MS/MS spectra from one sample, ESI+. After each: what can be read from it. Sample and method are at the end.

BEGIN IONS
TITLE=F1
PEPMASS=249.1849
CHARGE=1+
161.0959 100 C11H13O+ loss of C5H12O
176.1195 19 C12H16O+•
118.0779 17 C9H10+•
150.0675 15 C9H10O2+•
160.1246 12 C12H16+•
249.1847 11 C16H25O2+ (precursor)
133.1012 4
162.0993 3
END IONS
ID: Ion formula C16H25O2+; adduct and structure open. Estimated probability 0.98. RT 0.3 min.

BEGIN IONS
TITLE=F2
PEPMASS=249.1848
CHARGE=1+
161.0960 100 C11H13O+ loss of C5H12O
176.1195 19 C12H16O+•
118.0779 16 C9H10+•
150.0675 15 C9H10O2+•
160.1246 12 C12H16+•
249.1847 11 C16H25O2+ (precursor)
133.1012 4
162.0993 3
END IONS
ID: Ion formula C16H25O2+; adduct and structure open. Estimated probability 0.98. RT 0.8 min.

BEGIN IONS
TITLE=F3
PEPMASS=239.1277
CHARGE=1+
163.0753 100 C10H11O2+ loss of C3H8O2
105.0339 44 C7H5O+ loss of C6H14O3
177.9923 41
91.0548 32 C7H7+ loss of C6H12O4
59.0499 26 C3H7O+ loss of C10H12O3
164.9847 12
89.0603 11 C4H9O2+ loss of C9H10O2
163.9766 9
133.0860 7 C6H13O3+ loss of C7H6O
145.9661 7
208.0030 5
95.0860 5 C7H11+ loss of C6H8O4
149.0598 5 C9H9O2+ loss of C4H10O2
178.9956 5
109.1016 4 C8H13+ loss of C5H6O4
195.1229 4
164.0788 4
151.9767 4
149.9611 3
81.0705 3
123.1171 3
189.9923 3
119.0858 3
165.9926 3
149.0122 3
83.0861 3
117.0913 3
191.0003 3
221.1175 2
203.1797 2
57.0708 2
183.1017 2
END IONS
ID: C13H19O4+; most likely C13H18O4 as [M+H]+. No structure assigned. Class: Benzene and substituted derivatives. Estimated probability 0.98. RT 1.3 min.

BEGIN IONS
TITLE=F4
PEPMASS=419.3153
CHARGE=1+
149.0233 100 C8H5O3+
71.0862 97 C5H11+
85.1017 67 C6H13+
57.0707 28 C4H9+
167.0338 11 C8H7O4+
150.0266 3
END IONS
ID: Ion formula C26H43O4+; adduct and structure open. Class: Benzene and substituted derivatives. Estimated probability 1.00. RT 1.7 min.

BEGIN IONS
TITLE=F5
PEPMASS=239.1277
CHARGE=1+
163.0753 100 C10H11O2+ loss of C3H8O2
177.9923 45
105.0339 44 C7H5O+ loss of C6H14O3
91.0547 39 C7H7+ loss of C6H12O4
59.0499 24 C3H7O+ loss of C10H12O3
164.9846 12
89.0603 12 C4H9O2+ loss of C9H10O2
163.9766 10
145.9661 7
133.0860 7 C6H13O3+ loss of C7H6O
95.0860 6 C7H11+ loss of C6H8O4
208.0029 6
149.0598 5 C9H9O2+ loss of C4H10O2
109.1015 5 C8H13+ loss of C5H6O4
178.9957 5
195.1228 5
164.0787 4
119.0858 4
81.0705 4
83.0861 4
117.0913 3
151.9766 3
189.9923 3
183.1015 3
149.9610 3
149.0122 3
206.9949 3
123.1170 3
165.9927 3
191.0005 3
221.1172 3
57.0707 3
221.1899 2
71.0862 2
203.1795 2
221.0843 2
END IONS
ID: C13H19O4+; most likely C13H18O4 as [M+H]+. No structure assigned. Class: Benzene and substituted derivatives. Estimated probability 0.98. RT 1.8 min.

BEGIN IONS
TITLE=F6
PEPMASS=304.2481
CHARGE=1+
111.1171 100 C8H15+ loss of C8H19NO4
199.1692 19 C12H23O2+ loss of C4H11NO2
69.0706 14 C5H9+
113.0600 3
226.8935 3
280.8675 3
253.8807 2
END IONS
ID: Ion formula C16H34NO4+; adduct and structure open. Estimated probability 1.00. RT 2.1 min.

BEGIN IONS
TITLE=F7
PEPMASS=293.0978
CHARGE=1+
160.0604 100 C6H10NO4+ (piece *CCN(CC(=O)O)CC(=O)O)
123.9409 21
132.0656 19 C5H10NO3+ loss of C5H7NO5
293.0978 12 C10H17N2O8+ (precursor)
101.0601 9
157.0495 4
247.0923 4 C9H15N2O6+ loss of CH2O2
END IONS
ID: Putatively EDTA (C10H16N2O8, [M+H]+): O=C(O)CN(CCN(CC(=O)O)CC(=O)O)CC(=O)O. RT 4.0 min.

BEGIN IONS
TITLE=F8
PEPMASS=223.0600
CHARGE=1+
149.0233 100 C8H5O3+ loss of C3H6O2
177.0546 58 C10H9O3+ loss of CH2O2
223.0637 6
150.0266 2
END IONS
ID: C11H11O5+; most likely C11H10O5 as [M+H]+. No structure assigned. Estimated probability 0.90. RT 4.1 min.
Chance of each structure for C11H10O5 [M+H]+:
ethyl 2-(1,3-benzodioxol-5-yl)-2-oxoacetate, CCOC(=O)C(=O)c1ccc2c(c1)OCO2 0.05
2-(2-oxopropoxycarbonyl)benzoic acid, CC(=O)COC(=O)c1ccccc1C(=O)O 0.04
2-(oxiran-2-ylmethoxycarbonyl)benzoic acid, O=C(O)c1ccccc1C(=O)OCC1CO1 0.03
something else 0.88

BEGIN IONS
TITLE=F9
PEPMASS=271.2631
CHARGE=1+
271.2630 100 C17H35O2+ (precursor)
71.0863 20 C5H11+
103.0758 18 C5H11O2+ loss of C12H24
83.0862 17 C6H11+ loss of C11H24O2
97.1017 16 C7H13+ loss of C10H22O2
57.0707 15 C4H9+
69.0706 13 C5H9+
109.1015 13 C8H13+ loss of C9H22O2
95.0860 13 C7H11+ loss of C10H24O2
85.1017 12 C6H13+ loss of C11H22O2
117.0913 11 C6H13O2+ loss of C11H22
81.0705 11 C6H9+ loss of C11H26O2
135.1169 10 C10H15+ loss of C7H20O2
229.2161 10 C14H29O2+ loss of C3H6
111.1172 10 C8H15+ loss of C9H20O2
252.9202 7
254.0657 6
123.1170 6 C9H15+ loss of C8H20O2
121.1014 6 C9H13+ loss of C8H22O2
217.1956 5
125.0963 5 C8H13O+ loss of C9H22O
252.9065 5
163.1480 5
122.0239 4
89.0602 4
107.9672 4
76.0764 4
149.1326 4 C11H17+ loss of C6H18O2
107.0859 4 C8H11+ loss of C9H24O2
97.0652 4 C6H9O+ loss of C11H26O
172.9522 4
153.1273 4
85.0654 4 C5H9O+ loss of C12H26O
84.0894 4
67.0551 3 C5H7+
140.0342 3
END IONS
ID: C17H35O2+; most likely C17H34O2 as [M+H]+. No structure assigned. Class: Fatty Acyls. Estimated probability 0.94. RT 4.1 min.
Chance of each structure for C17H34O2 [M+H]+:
Methyl hexadecanoate, CCCCCCCCCCCCCCCC(=O)OC 0.18
something else 0.82

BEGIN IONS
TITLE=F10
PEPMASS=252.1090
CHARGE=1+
136.0617 100 C5H6N5+ loss of C5H8O3
120.0572 50
152.0467 46 C6H6N3O2+ loss of C4H8N2O
149.0233 44
163.0753 15 C8H9N3O+•
177.0546 13
252.1090 12 C10H14N5O3+ (precursor)
59.0499 10 C3H7O+ loss of C7H7N5O2
178.0989 9 C9H12N3O+ loss of CH2N2O2
121.0605 6
150.0266 5
153.0500 5
162.1043 5
98.9846 4
117.0913 3
161.0961 3
233.1899 3
105.0338 2
164.0787 2
178.0579 2
END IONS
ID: C10H14N5O3+; most likely C10H13N5O3 as [M+H]+. No structure assigned. Estimated probability 0.98. RT 4.3 min.
Chance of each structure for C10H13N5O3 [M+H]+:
Deoxyadenosine, Nc1ncnc2c1ncn2C1CC(O)C(CO)O1 0.19
cordycepin, Nc1ncnc2c1ncn2C1OC(CO)CC1O 0.12
5'-deoxyadenosine, CC1OC(n2cnc3c(N)ncnc32)C(O)C1O 0.06
something else 0.63

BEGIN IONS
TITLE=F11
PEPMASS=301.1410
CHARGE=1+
301.1409 100 C16H22NaO4+ (precursor)
245.0783 5 C12H14NaO4+ loss of C4H8
71.0863 3 C5H11+
109.1014 3 C8H13+ loss of C8H9NaO4
85.1017 2 C6H13+
83.0861 2 C6H11+
95.0859 2 C7H11+
173.1323 2 C13H17+ loss of C3H5NaO4
283.2632 2
180.8944 2
81.0705 1 C6H9+
89.0602 1
111.1172 1 C8H15+ loss of C8H7NaO4
57.0707 1 C4H9+
133.0860 1
97.1017 1 C7H13+
121.1015 1 C9H13+ loss of C7H9NaO4
243.2319 1
123.1171 1 C9H15+ loss of C7H7NaO4
69.0706 1 C5H9+
255.2109 1
133.1016 1 C10H13+ loss of C6H9NaO4
203.9833 1
255.1750 1
59.0613 1
147.1167 1 C11H15+ loss of C5H7NaO4
283.1744 1
137.1322 1 C10H17+ loss of C6H5NaO4
90.0555 1
189.1121 1 C9H17O4+ loss of C7H5Na
93.0702 1 C7H9+
283.2417 1
119.0859 1 C9H11+ loss of C7H11NaO4
283.0471 1
END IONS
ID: C16H22NaO4+; most likely C16H22O4 as [M+Na]+. No structure assigned. Estimated probability 0.96. RT 5.9 min.

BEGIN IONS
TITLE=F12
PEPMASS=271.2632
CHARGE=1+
271.2630 100 C17H35O2+ (precursor)
71.0863 20 C5H11+
83.0861 18 C6H11+ loss of C11H24O2
57.0707 17 C4H9+
85.1018 16 C6H13+ loss of C11H22O2
95.0860 15 C7H11+ loss of C10H24O2
69.0706 15 C5H9+
103.0757 12 C5H11O2+ loss of C12H24
97.1017 12 C7H13+ loss of C10H22O2
109.1014 11 C8H13+ loss of C9H22O2
81.0705 11 C6H9+ loss of C11H26O2
229.2161 10 C14H29O2+ loss of C3H6
111.1171 10 C8H15+ loss of C9H20O2
117.0913 9 C6H13O2+ loss of C11H22
135.1168 8 C10H15+ loss of C7H20O2
121.1015 8 C9H13+ loss of C8H22O2
123.1170 7 C9H15+ loss of C8H20O2
89.0603 7
125.0963 6 C8H13O+ loss of C9H22O
149.1325 5 C11H17+ loss of C6H18O2
217.1951 5
139.1118 5 C9H15O+ loss of C8H20O
97.0653 5 C6H9O+ loss of C11H26O
71.0499 4 C4H7O+
253.0384 4
153.1273 4
85.0654 4 C5H9O+ loss of C12H26O
147.1167 4
161.1325 4
131.1068 4 C7H15O2+ loss of C10H20
115.0755 4 C6H11O2+ loss of C11H24
253.2161 3
59.0611 2
85.0765 2
237.2210 2 C16H29O+ loss of CH6O
137.1323 2 C10H17+ loss of C7H18O2
END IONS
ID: C17H35O2+; most likely C17H34O2 as [M+H]+. No structure assigned. Class: Fatty Acyls. Estimated probability 0.94. RT 8.7 min.
Chance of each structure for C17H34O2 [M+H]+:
Methyl hexadecanoate, CCCCCCCCCCCCCCCC(=O)OC 0.18
something else 0.82

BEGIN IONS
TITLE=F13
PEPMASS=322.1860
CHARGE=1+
157.0495 100 C7H9O4+ loss of C7H19NO3
149.0233 55 C8H5O3+ loss of C6H23NO4
203.0913 49 C9H15O5+ loss of C5H13NO2
171.1378 9 C10H19O2+ loss of C4H9NO5
57.0707 7 C4H9+
277.1282 6 C12H21O7+ loss of C2H7N
158.0528 5
299.0615 5
111.1170 5 C8H15+
90.0555 5
89.0603 4 C4H9O2+
151.0964 4
150.0267 2
229.0188 2
71.0862 2
83.0861 2
END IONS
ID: C14H28NO7+; most likely C14H24O7 as [M+NH4]+. No structure assigned. Class: Carboxylic acids and derivatives. Estimated probability 0.90. RT 17.0 min.
Chance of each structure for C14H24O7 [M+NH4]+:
CCCCOC(=O)CC(O)(CC(=O)OCC)C(=O)OCC 0.14
triethyl 2-ethoxypropane-1,2,3-tricarboxylate, CCOC(=O)CC(CC(=O)OCC)(OCC)C(=O)OCC 0.07
diethyl 2-(diethoxymethyl)-3-formylbutanedioate, CCOC(=O)C(C=O)C(C(=O)OCC)C(OCC)OCC 0.05
something else 0.74

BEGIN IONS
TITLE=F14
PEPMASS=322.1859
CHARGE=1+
157.0495 100 C7H9O4+ loss of C7H19NO3
203.0913 51 C9H15O5+ loss of C5H13NO2
149.0233 46 C8H5O3+ loss of C6H23NO4
299.0609 8
111.1171 6 C8H15+
171.1379 5 C10H19O2+ loss of C4H9NO5
71.0863 5 C5H11+
303.9213 5
277.1280 4 C12H21O7+ loss of C2H7N
89.0602 4 C4H9O2+
57.0707 4 C4H9+
151.0965 2
END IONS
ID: C14H28NO7+; most likely C14H24O7 as [M+NH4]+. No structure assigned. Class: Carboxylic acids and derivatives. Estimated probability 0.90. RT 18.3 min.
Chance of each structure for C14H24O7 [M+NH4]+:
CCCCOC(=O)CC(O)(CC(=O)OCC)C(=O)OCC 0.14
triethyl 2-ethoxypropane-1,2,3-tricarboxylate, CCOC(=O)CC(CC(=O)OCC)(OCC)C(=O)OCC 0.07
diethyl 2-(diethoxymethyl)-3-formylbutanedioate, CCOC(=O)C(C=O)C(C(=O)OCC)C(OCC)OCC 0.05
something else 0.74

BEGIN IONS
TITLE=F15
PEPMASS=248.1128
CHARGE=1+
171.0651 100 C8H11O4+ loss of C2H7NO2
231.0862 27 C10H15O6+ loss of NH3
161.0960 19
153.0546 17 C8H9O3+ loss of C2H9NO3
125.0599 4
176.1195 4
150.0675 3
118.0779 3
248.1128 2 C10H18NO6+ (precursor)
111.0444 2
83.0497 2
END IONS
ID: C10H18NO6+; most likely C10H14O6 as [M+NH4]+. No structure assigned. Estimated probability 0.99. RT 19.6 min.
Chance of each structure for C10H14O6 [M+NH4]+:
Protulactone A, CC(=O)OC(C)C1OC2CC(=O)OC2C1O 0.11
something else 0.89

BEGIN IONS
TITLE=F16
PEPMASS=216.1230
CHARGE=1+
113.0599 100 C6H9O2+ loss of C4H9NO2
86.0606 92 C4H8NO+ loss of C6H10O3
216.1227 60 C10H18NO4+ (precursor)
104.0709 60 C4H10NO2+ loss of C6H8O2
127.1118 44 C8H15O+ loss of C2H3NO3
144.0807 15 C10H10N+ loss of H8O4
157.0760 15
71.0498 13 C4H7O+ loss of C6H11NO3
198.1124 11 C10H16NO3+ loss of H2O
109.1014 10 C8H13+ loss of C2H5NO4
111.1171 6 C8H15+ loss of C2H3NO4
111.0443 6 C6H7O2+ loss of C4H11NO2
69.0706 5 C5H9+ loss of C5H9NO4
128.1150 5
95.0495 5 C6H7O+ loss of C4H11NO3
129.0546 5 C6H9O3+ loss of C4H9NO
95.0860 5 C7H11+ loss of C3H7NO4
192.9669 4
155.0701 3
173.0809 3
147.0651 3
129.0700 3
85.0653 3
67.0549 3
128.0707 3
83.0861 3
181.0857 3
101.0600 2
114.0633 2
142.0862 2
174.9564 2
89.0602 2
160.0226 2
81.0704 2
END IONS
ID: Ion formula C10H18NO4+; adduct and structure open. Class: Carboxylic acids and derivatives. Estimated probability 1.00. RT 19.7 min.

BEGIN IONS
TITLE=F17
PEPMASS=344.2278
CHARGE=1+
133.0860 100 C6H13O3+ (piece *CCOCCOCCO)
89.0602 84 C4H9O2+ (piece *CCOCCO)
327.2012 53 C14H31O8+ loss of NH3
177.1122 30 C8H17O4+ (piece *CCOCCOCCOCCO)
101.0237 30 C4H5O3+
163.0753 16 C10H11O2+ loss of C4H23NO6
119.0342 14 C4H7O4+
239.1485 6
71.0862 6 C5H11+
283.1747 5
221.1380 5
105.0338 5 C7H5O+
91.0548 4
57.0708 4
164.0788 3
87.0447 3
195.1229 3
102.0271 2
END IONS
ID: Best structure, with high confidence: heptaethylene glycol, OCCOCCOCCOCCOCCOCCOCCO (C14H30O8, [M+NH4]+). Class: Organooxygen compounds. Estimated probability 0.93. RT 19.9 min.
Chance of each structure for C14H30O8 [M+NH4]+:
heptaethylene glycol, OCCOCCOCCOCCOCCOCCOCCO 0.93
something else 0.07

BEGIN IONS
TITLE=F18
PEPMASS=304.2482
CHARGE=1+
111.1171 100 C8H15+ loss of C8H19NO4
199.1691 18 C12H23O2+ loss of C4H11NO2
69.0706 14 C5H9+
113.0600 3
112.1205 2
END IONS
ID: Ion formula C16H34NO4+; adduct and structure open. Estimated probability 1.00. RT 21.2 min.

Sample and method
Organism: Aspergillus nidulans
Acquired on: Q Exactive
Preparation in this study: Organic solvent extracts of fungal cultures analysed by LC-MS/MS on a Q Exactive.
Strain: FGSC A4
Extract: organic solvent extract
Genotype: wild type
Dataset: Effect of HDAC inhibition on metabolome of Aspergillus nidulans and discovery of many aspercryptins
